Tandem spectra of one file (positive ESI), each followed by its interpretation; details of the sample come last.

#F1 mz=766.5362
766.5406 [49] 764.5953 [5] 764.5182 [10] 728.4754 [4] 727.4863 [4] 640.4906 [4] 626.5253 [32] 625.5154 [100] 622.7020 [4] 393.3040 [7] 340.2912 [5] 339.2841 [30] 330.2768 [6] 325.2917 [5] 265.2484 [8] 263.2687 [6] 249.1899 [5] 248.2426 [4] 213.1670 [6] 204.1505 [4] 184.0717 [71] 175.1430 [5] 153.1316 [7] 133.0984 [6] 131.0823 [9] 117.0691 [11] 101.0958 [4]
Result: Composition C43H77NO8P+; not identified further. Likely class: Glycerophospholipids. Elutes at 798 s.
Peak formulas, by exact mass: 101.0958 C6H13O+ | 117.0691 C9H9+ | 133.0984 C10H13+ | 184.0717 C5H15NO4P+ | 263.2687 C19H35+ | 265.2484 C18H33O+ | 330.2768 C22H36NO+ | 339.2841 C21H39O3+ | 625.5154 C41H69O4+

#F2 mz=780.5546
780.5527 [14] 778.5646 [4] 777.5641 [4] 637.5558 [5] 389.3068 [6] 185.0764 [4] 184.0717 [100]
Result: Composition C42H80NNaO8P+; not identified further. Likely class: Glycerophospholipids. Another ion of the same compound would help confirm this. Elutes at 722 s.

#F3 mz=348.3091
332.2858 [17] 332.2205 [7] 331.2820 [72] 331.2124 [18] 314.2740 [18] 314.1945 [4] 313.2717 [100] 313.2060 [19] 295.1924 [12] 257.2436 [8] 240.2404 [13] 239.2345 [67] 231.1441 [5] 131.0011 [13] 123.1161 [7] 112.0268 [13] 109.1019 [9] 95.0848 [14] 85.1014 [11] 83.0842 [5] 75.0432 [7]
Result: [M+NH4]+ of C19H38O4. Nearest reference: MG 16:0; the fit is partial. Class: monoacylglycerol. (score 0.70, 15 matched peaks). Elutes at 576 s.
Peak formulas, by exact mass: 75.0432 C3H7O2+ | 83.0842 C6H11+ | 85.1014 C6H13+ | 95.0848 C7H11+ | 123.1161 C9H15+ | 239.2345 C16H31O+ | 257.2436 C16H33O2+ loss of C3H9NO2 | 313.2717 C19H37O3+ loss of H2O + NH3 | 331.2820 C19H39O4+ loss of NH3

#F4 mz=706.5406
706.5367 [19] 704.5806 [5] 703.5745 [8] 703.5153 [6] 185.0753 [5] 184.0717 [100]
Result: Likely formula C38H76NO8P ([M+H]+, ion C38H77NO8P+). Likely class: Glycerophospholipids. Elutes at 638 s.
Peak formulas, by exact mass: 184.0717 C5H15NO4P+ | 706.5367 C38H77NO8P+ precursor

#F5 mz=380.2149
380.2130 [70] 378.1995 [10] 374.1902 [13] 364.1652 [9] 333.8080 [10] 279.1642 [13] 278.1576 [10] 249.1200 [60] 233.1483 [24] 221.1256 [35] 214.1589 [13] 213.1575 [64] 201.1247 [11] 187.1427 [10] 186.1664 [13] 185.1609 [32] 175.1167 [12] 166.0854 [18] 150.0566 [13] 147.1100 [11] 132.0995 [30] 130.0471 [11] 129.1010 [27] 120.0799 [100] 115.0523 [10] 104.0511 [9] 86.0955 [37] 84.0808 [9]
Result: Likely formula C19H29N3O5 ([M+H]+, ion C19H30N3O5+). Elutes at 178 s.
Peak formulas, by exact mass: 84.0808 C5H10N+ | 86.0955 C5H12N+ | 115.0523 C9H7+ | 120.0799 C8H10N+ | 129.1010 C6H13N2O+ | 130.0471 C5H8NO3+ | 132.0995 C6H14NO2+ | 147.1100 C6H15N2O2+ | 166.0854 C9H12NO2+ | 187.1427 C9H19N2O2+ | 201.1247 C14H17O+ | 213.1575 C11H21N2O2+ | 221.1256 C12H17N2O2+ | 233.1483 C10H21N2O4+ | 249.1200 C13H17N2O3+ | 380.2130 C19H30N3O5+ precursor

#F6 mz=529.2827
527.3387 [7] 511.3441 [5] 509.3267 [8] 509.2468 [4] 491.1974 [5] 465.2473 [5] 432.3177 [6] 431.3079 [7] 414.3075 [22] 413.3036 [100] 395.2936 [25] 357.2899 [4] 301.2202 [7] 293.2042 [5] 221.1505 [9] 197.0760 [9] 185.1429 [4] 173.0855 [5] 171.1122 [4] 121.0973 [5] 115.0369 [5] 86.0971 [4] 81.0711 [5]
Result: Composition C27H45O8S+; not identified further. Elutes at 345 s.
Peak formulas, by exact mass: 115.0369 C5H7O3+ | 221.1505 C14H21O2+ | 413.3036 C24H45O3S+ | 431.3079 C27H43O4+ loss of H2O4S

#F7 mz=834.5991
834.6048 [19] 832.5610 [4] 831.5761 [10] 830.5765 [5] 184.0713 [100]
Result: phosphatidylcholine; PC 40:6; C48H84NO8P; [M+H]+. Elutes at 755 s.
Peak formulas, by exact mass: 184.0713 C5H15NO4P+

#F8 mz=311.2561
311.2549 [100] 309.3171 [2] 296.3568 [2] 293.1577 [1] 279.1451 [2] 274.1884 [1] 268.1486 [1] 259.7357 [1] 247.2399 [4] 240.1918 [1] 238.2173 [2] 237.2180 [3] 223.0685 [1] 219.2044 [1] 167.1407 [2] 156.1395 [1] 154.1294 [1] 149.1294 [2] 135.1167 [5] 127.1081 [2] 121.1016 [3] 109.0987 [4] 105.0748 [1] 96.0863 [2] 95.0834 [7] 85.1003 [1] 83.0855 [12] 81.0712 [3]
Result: Composition C19H35O3+; not identified further. Elutes at 521 s.
Peak formulas, by exact mass: 83.0855 C6H11+ | 85.1003 C6H13+ | 95.0834 C7H11+ | 109.0987 C8H13+ | 135.1167 C10H15+ | 149.1294 C11H17+ | 167.1407 C11H19O+ | 237.2180 C16H29O+ loss of C3H6O2 | 247.2399 C18H31+ loss of CH2O2 + H2O | 311.2549 C19H35O3+ precursor

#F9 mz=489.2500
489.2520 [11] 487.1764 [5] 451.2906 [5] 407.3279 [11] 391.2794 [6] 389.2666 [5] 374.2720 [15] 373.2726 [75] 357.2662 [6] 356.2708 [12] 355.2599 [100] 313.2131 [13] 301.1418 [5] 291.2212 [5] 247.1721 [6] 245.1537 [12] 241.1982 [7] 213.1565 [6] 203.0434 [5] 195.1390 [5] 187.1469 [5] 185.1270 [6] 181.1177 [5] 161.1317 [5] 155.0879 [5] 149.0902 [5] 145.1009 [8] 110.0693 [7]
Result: Likely formula C24H40O8S ([M+H]+, ion C24H41O8S+). Likely class: Steroids and steroid derivatives. Elutes at 289 s.
Peak formulas, by exact mass: 145.1009 C11H13+ | 155.0879 C9H15S+ | 161.1317 C12H17+ | 187.1469 C14H19+ | 241.1982 C15H29S+ | 245.1537 C13H25O2S+ | 247.1721 C13H27O2S+ | 301.1418 C15H25O4S+ | 313.2131 C21H29O2+ | 355.2599 C21H39O2S+ | 373.2726 C21H41O3S+ | 391.2794 C24H39O4+ loss of H2O4S | 489.2520 C24H41O8S+ precursor

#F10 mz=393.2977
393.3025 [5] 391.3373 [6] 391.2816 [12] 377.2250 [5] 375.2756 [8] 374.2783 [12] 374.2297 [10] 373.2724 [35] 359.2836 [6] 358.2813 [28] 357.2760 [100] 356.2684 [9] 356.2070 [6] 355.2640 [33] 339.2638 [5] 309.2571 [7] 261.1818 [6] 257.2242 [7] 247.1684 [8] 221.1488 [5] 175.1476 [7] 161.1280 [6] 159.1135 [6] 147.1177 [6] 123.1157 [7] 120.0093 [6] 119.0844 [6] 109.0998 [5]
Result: Likely formula C24H40O4 ([M+H]+, ion C24H41O4+). Likely class: Steroids and steroid derivatives. Elutes at 384 s.
Peak formulas, by exact mass: 109.0998 C8H13+ | 119.0844 C9H11+ | 123.1157 C9H15+ | 175.1476 C13H19+ | 247.1684 C16H23O2+ | 257.2242 C19H29+ | 261.1818 C17H25O2+ | 309.2571 C23H33+ loss of CH8O4 | 339.2638 C24H35O+ loss of 3 H2O | 357.2760 C24H37O2+ loss of 2 H2O

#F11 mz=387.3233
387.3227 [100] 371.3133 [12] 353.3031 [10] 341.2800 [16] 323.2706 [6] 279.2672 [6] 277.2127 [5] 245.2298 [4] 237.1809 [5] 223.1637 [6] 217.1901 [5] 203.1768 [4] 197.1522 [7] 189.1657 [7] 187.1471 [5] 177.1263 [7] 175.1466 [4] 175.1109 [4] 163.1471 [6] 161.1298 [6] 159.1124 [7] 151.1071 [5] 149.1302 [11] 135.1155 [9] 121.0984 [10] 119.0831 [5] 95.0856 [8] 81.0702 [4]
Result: Composition C26H43O2+; not identified further. Elutes at 619 s.
Peak formulas, by exact mass: 81.0702 C6H9+ | 95.0856 C7H11+ | 119.0831 C9H11+ | 121.0984 C9H13+ | 135.1155 C10H15+ | 149.1302 C11H17+ | 161.1298 C12H17+ | 163.1471 C12H19+ | 175.1109 C12H15O+ | 175.1466 C13H19+ | 177.1263 C12H17O+ | 187.1471 C14H19+ | 197.1522 C12H21O2+ | 203.1768 C15H23+ | 237.1809 C15H25O2+ | 277.2127 C18H29O2+ | 279.2672 C19H35O+ | 323.2706 C24H35+ loss of C2H8O2 | 341.2800 C24H37O+ loss of C2H6O | 387.3227 C26H43O2+ precursor
Structure candidates, most likely first: CCOC(=O)CCC(C)C1CCC2C3CCC4CC(O)CCC4(C)C3CCC12C as [M+H-H2O]+: 0.24 | CCOC(=O)CCC(C)C1CCC2C3CC=C4CCCCC4(C)C3CCC12C as [M+H]+: 0.05 | not listed: 0.71

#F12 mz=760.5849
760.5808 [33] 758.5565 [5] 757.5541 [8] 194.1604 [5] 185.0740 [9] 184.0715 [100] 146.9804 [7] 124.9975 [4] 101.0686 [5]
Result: Lipid PC 34:1 (C42H82NO8P, [M+H]+); chains and positions are not fixed. Elutes at 849 s.
Peak formulas, by exact mass: 124.9975 C2H6O4P+ | 184.0715 C5H15NO4P+ | 760.5808 C42H83NO8P+ precursor

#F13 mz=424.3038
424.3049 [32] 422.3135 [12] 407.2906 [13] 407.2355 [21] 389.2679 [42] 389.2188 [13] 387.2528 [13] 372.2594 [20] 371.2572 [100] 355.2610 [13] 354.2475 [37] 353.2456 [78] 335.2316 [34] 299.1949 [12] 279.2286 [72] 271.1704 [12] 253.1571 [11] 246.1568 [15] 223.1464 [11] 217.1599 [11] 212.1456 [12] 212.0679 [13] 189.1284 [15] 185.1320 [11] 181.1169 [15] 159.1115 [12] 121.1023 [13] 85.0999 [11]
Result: Composition C24H42NO5+; not identified further. Likely class: Steroids and steroid derivatives. Elutes at 361 s.
Peak formulas, by exact mass: 85.0999 C6H13+ | 185.1320 C14H17+ | 223.1464 C17H19+ | 279.2286 C18H31O2+ | 335.2316 C24H31O+ loss of H11NO4 | 353.2456 C24H33O2+ loss of H9NO3 | 371.2572 C24H35O3+ loss of 2 H2O + NH3 | 389.2679 C24H37O4+ loss of H2O + NH3 | 424.3049 C24H42NO5+ precursor
Structure candidates for C24H38O5 [M+NH4]+, most likely first: 7-Ketodeoxycholic acid, CC(CCC(=O)O)C1CCC2C3C(=O)CC4CC(O)CCC4(C)C3CC(O)C12C: 0.26 | 3-alpha-7-beta-12-keto, CC(CCC(=O)O)C1CCC2C3C(O)CC4CC(O)CCC4(C)C3CC(=O)C12C: 0.14 | 3beta,7alpha,12alpha-Trihydroxychol-5-en-24-oic Acid, CC(CCC(=O)O)C1CCC2C3C(O)C=C4CC(O)CCC4(C)C3CC(O)C12C: 0.07 | not listed: 0.53

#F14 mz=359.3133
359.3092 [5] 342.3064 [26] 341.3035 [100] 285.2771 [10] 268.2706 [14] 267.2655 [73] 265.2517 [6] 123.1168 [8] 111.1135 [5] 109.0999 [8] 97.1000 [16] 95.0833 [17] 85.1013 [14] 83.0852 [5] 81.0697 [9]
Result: [M+H]+ of C21H42O4. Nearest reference: MG 18:0; the fit is partial. Elutes at 628 s.
Peak formulas, by exact mass: 81.0697 C6H9+ | 83.0852 C6H11+ | 85.1013 C6H13+ | 95.0833 C7H11+ | 97.1000 C7H13+ | 109.0999 C8H13+ | 123.1168 C9H15+ | 267.2655 C18H35O+ loss of C3H8O3 | 285.2771 C18H37O2+ loss of C3H6O2 | 341.3035 C21H41O3+ loss of H2O | 359.3092 C21H43O4+ precursor

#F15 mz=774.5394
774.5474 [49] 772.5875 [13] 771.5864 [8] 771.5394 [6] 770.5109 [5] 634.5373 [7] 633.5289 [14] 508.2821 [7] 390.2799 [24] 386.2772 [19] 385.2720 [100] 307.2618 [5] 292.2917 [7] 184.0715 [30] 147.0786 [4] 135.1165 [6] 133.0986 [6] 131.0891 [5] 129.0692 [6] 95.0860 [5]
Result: Composition C45H77NO7P+; not identified further. Elutes at 801 s.
Peak formulas, by exact mass: 95.0860 C7H11+ | 129.0692 C10H9+ | 133.0986 C10H13+ | 135.1165 C10H15+ | 147.0786 C10H11O+ | 184.0715 C5H15NO4P+ | 307.2618 C20H35O2+ | 385.2720 C25H37O3+ | 508.2821 C27H43NO6P+ | 633.5289 C40H74O3P+

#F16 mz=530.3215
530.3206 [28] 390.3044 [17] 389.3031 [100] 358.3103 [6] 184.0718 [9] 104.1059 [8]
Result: Composition C27H49NO7P+; not identified further. Likely class: Glycerophospholipids. Elutes at 466 s.
Peak formulas, by exact mass: 104.1059 C5H14NO+ | 184.0718 C5H15NO4P+ | 358.3103 C24H40NO+ | 389.3031 C25H41O3+ | 530.3206 C27H49NO7P+ precursor

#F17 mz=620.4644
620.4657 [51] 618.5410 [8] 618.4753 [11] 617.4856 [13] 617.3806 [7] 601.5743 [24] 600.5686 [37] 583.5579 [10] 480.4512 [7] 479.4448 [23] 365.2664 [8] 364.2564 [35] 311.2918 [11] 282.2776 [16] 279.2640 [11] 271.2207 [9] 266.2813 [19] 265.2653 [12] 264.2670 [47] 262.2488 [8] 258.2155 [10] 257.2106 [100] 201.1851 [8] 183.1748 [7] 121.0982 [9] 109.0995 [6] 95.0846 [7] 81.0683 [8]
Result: Likely formula C33H66NO7P ([M+H]+, ion C33H67NO7P+). Likely class: Glycerophospholipids. Elutes at 736 s.
Peak formulas, by exact mass: 81.0683 C6H9+ | 95.0846 C7H11+ | 109.0995 C8H13+ | 262.2488 C18H32N+ | 264.2670 C18H34N+ | 266.2813 C18H36N+ | 279.2640 C19H35O+ | 282.2776 C18H36NO+ | 311.2918 C20H39O2+ | 364.2564 C18H39NO4P+ | 479.4448 C31H59O3+ | 620.4657 C33H67NO7P+ precursor

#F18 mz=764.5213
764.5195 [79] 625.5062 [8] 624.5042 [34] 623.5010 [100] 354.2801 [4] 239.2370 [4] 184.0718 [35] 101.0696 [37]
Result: Composition C43H75NO8P+; not identified further. Likely class: Glycerophospholipids. Elutes at 768 s.
Peak formulas, by exact mass: 184.0718 C5H15NO4P+ | 239.2370 C16H31O+ | 623.5010 C41H67O4+ | 764.5195 C43H75NO8P+ precursor

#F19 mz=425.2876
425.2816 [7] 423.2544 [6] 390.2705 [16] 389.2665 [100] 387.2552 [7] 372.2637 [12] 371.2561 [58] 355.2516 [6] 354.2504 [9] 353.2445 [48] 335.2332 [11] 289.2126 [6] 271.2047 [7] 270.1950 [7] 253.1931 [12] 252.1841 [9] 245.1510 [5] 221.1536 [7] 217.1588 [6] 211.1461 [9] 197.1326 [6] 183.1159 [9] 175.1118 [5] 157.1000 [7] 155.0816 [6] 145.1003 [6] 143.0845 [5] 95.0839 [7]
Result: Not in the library, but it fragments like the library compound (CC(CCCC(C)C1CCC2C3C(O)CC4CC(O)C(O)CC4(C)C3CC(O)C12C)C(=O)O) offset by -42.0470 = -C3H6. So [M+H]+ of C24H40O6. The scaffold is a hypothesis. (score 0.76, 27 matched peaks). Elutes at 228 s.
Peak formulas, by exact mass: 143.0845 C11H11+ | 145.1003 C11H13+ | 157.1000 C12H13+ | 175.1118 C12H15O+ | 183.1159 C14H15+ | 211.1461 C16H19+ | 289.2126 C19H29O2+ | 335.2332 C24H31O+ loss of H10O5 | 353.2445 C24H33O2+ loss of H8O4 | 371.2561 C24H35O3+ loss of 3 H2O | 389.2665 C24H37O4+ loss of 2 H2O | 425.2816 C24H41O6+ precursor

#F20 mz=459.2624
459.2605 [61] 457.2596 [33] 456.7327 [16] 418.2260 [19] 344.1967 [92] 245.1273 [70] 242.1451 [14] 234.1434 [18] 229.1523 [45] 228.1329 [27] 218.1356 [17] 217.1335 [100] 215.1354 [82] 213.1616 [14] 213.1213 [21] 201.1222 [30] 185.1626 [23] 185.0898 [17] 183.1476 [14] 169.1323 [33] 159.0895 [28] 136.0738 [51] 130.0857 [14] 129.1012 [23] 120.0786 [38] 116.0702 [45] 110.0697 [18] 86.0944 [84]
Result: Likely formula C21H38N4O5S ([M+H]+, ion C21H39N4O5S+). Elutes at 170 s.
Peak formulas, by exact mass: 86.0944 C5H12N+ | 110.0697 C5H8N3+ | 116.0702 C5H10NO2+ | 120.0786 C8H10N+ | 129.1012 C6H13N2O+ | 130.0857 C6H12NO2+ | 136.0738 C8H10NO+ | 159.0895 C10H11N2+ | 169.1323 C9H17N2O+ | 183.1476 C10H19N2O+ | 185.0898 C8H13N2O3+ | 185.1626 C10H21N2O+ | 201.1222 C9H17N2O3+ | 213.1213 C10H17N2O3+ | 213.1616 C16H21+ | 215.1354 C10H19N2O3+ | 228.1329 C10H18N3O3+ | 229.1523 C11H21N2O3+ | 234.1434 C9H20N3O4+ | 459.2605 C21H39N4O5S+ precursor

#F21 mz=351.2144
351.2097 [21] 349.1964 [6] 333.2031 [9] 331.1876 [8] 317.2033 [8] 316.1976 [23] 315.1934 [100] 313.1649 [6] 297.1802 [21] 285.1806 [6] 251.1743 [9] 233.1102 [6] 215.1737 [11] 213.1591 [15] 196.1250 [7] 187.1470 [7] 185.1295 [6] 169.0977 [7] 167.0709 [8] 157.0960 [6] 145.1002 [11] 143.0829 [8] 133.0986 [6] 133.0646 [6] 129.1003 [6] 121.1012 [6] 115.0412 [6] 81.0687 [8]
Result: Likely formula C20H30O5 ([M+H]+, ion C20H31O5+). Elutes at 224 s.
Peak formulas, by exact mass: 81.0687 C6H9+ | 121.1012 C9H13+ | 133.0646 C9H9O+ | 133.0986 C10H13+ | 143.0829 C11H11+ | 145.1002 C11H13+ | 185.1295 C14H17+ | 187.1470 C14H19+ | 285.1806 C19H25O2+ loss of CH6O3 | 297.1802 C20H25O2+ loss of 3 H2O | 315.1934 C20H27O3+ loss of 2 H2O | 333.2031 C20H29O4+ loss of H2O | 351.2097 C20H31O5+ precursor
Structure candidates for C20H30O5 [M+H]+, most likely first: Andrographolide, C=C1CCC2C(C)(CO)C(O)CCC2(C)C1CC=C1C(=O)OCC1O: 0.48 | CC1C2=CC(=O)OC2(O)CC2C1C(O)CC1C(C)(CO)CCCC21C: 0.25 | CC1(C)CCCC2(C)C1CCC1(CO)OC(C3=CC(=O)OC3O)CC12: 0.04 | CC1CC(O)C2(C)C(CO)=CCCC2C1(C)CCC1=CC(=O)OC1O: 0.04 | kamebakaurin, C=C1C(=O)C23C(O)CC4C(C)(C)CCC(O)C4(CO)C2CCC1C3O: 0.03 | not listed: 0.16

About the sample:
Species: Mus musculus
Mass spectrometer: maXis
Material: feces
Antibiotics: none
Health: obese only
Treatment: high-fat diet
Time: 6 months
Strain: C57Bl/6
Method: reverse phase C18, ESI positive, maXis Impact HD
Extract: ethanol-water (9:1)
Genotype: wild type
Project: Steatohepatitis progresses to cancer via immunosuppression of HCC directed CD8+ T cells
